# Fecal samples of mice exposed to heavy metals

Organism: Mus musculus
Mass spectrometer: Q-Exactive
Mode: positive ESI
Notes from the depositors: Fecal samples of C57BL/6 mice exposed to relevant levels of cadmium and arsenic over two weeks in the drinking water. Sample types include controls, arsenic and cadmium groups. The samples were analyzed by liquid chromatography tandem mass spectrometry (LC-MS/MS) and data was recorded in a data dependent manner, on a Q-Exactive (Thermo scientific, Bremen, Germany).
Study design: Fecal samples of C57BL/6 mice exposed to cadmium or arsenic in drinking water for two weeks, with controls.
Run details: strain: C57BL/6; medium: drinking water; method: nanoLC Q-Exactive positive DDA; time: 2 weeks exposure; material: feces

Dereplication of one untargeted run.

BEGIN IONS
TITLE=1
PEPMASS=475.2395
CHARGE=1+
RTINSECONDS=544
70.066 120 C4H8N+
72.082 917 C4H10N+
86.097 346 C5H12N+
89.060 130 C4H9O2+
132.102 120 C6H14NO2+
181.061 154 C8H9N2O3+
199.072 121 C8H11N2O4+
217.082 878 C8H13N2O5+
231.171 192 C11H23N2O3+
245.077 999 C9H13N2O6+
END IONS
Likely formula C20H34N4O9 ([M+H]+, ion C20H35N4O9+). Likely class: Polypeptides. Estimated probability 0.97.

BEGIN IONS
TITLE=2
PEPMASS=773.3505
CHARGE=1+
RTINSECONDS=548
70.066 999 C4H8N+
84.081 200 C5H10N+
129.103 388 C6H13N2O+
315.134 572 C17H19N2O4+
412.187 266 C22H26N3O5+
440.182 143 C23H26N3O6+
461.172 232
506.193 258 C27H28N3O7+
534.188 388
603.246 146
END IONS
Likely formula C40H48N6O10 ([M+H]+, ion C40H49N6O10+). Estimated probability 0.93.

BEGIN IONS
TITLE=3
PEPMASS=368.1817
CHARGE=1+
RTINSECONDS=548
72.082 999 C4H10N+
84.081 185 C5H10N+
116.071 142 C5H10NO2+
136.076 424 C8H10NO+
161.108 193 C10H13N2+
188.071 225 C11H10NO2+
205.098 520 C11H13N2O2+
223.108 178 C11H15N2O3+
269.114 675 C12H17N2O5+
322.213 145
END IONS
Likely formula C17H25N3O6 ([M+H]+, ion C17H26N3O6+). Estimated probability 0.95.

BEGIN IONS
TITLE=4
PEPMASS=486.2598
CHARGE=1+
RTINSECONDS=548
70.066 729 C4H8N+
72.082 452 C4H10N+
84.081 423 C5H10N+
86.097 658 C5H12N+
116.071 583 C5H10NO2+
156.077 437 C6H10N3O2+
220.097 781 C12H14NO3+
324.229 999 C17H30N3O3+
469.237 362 C26H33N2O6+
486.259 627 C26H36N3O6+ precursor
END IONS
Likely formula C26H35N3O6 ([M+H]+, ion C26H36N3O6+). Estimated probability 0.97.

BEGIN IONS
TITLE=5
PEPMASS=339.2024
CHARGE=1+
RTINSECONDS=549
70.066 203 C4H8N+
84.081 328 C5H10N+
86.097 145 C5H12N+
116.071 156 C5H10NO2+
180.114 385 C9H14N3O+
191.082 435 C10H11N2O2+
208.109 999 C10H14N3O2+
276.171 526 C15H22N3O2+
322.177 482 C16H24N3O4+
339.198 322
END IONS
Ion formula probably C16H27N4O4+. Estimated probability 0.63.

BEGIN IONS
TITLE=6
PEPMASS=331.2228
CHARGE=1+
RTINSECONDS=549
70.066 75 C4H8N+
84.081 616 C5H10N+
86.097 232 C5H12N+
129.103 393 C6H13N2O+
130.087 150 C6H12NO2+
147.113 174 C6H15N2O2+
173.129 999 C8H17N2O2+
201.124 139 C9H17N2O3+
295.202 156 C16H27N2O3+
331.224 399 C16H31N2O5+ precursor
END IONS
Formula C16H30N2O5 ([M+H]+), rings plus double bonds: 3. No structure assigned.

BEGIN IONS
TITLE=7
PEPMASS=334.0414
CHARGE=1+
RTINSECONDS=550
70.066 88 C4H8N+
74.007 146 C2H4NS+
120.012 999 C3H6NO2S+
122.027 83 C3H8NO2S+
151.984 111 C3H6NO2S2+
157.076 108
195.011 135 C9H7O3S+
198.988 431 C8H7O2S2+
244.994 102 C9H9O4S2+
316.165 87
END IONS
Likely formula C12H15NO6S2 ([M+H]+, ion C12H16NO6S2+). Likely class: Carboxylic acids and derivatives. Estimated probability 0.92.
Chance of each structure for C12H15NO6S2 [M+H]+: NC(CSSC(Cc1ccc(O)c(O)c1)C(=O)O)C(=O)O (in silico): 19%; none of these: 81%

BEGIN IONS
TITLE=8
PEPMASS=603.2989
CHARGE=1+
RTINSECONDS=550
70.066 235 C4H8N+
72.082 160 C4H10N+
86.097 999 C5H12N+
102.055 239 C4H8NO2+
143.118 856 C7H15N2O+
171.113 509 C8H15N2O2+
201.124 266 C9H17N2O3+
211.181 153 C12H23N2O+
227.067 157 C9H11N2O5+
245.077 229 C9H13N2O6+
END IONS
Likely formula C25H42N6O11 ([M+H]+, ion C25H43N6O11+). Likely class: Carboxylic acids and derivatives. Estimated probability 0.97.
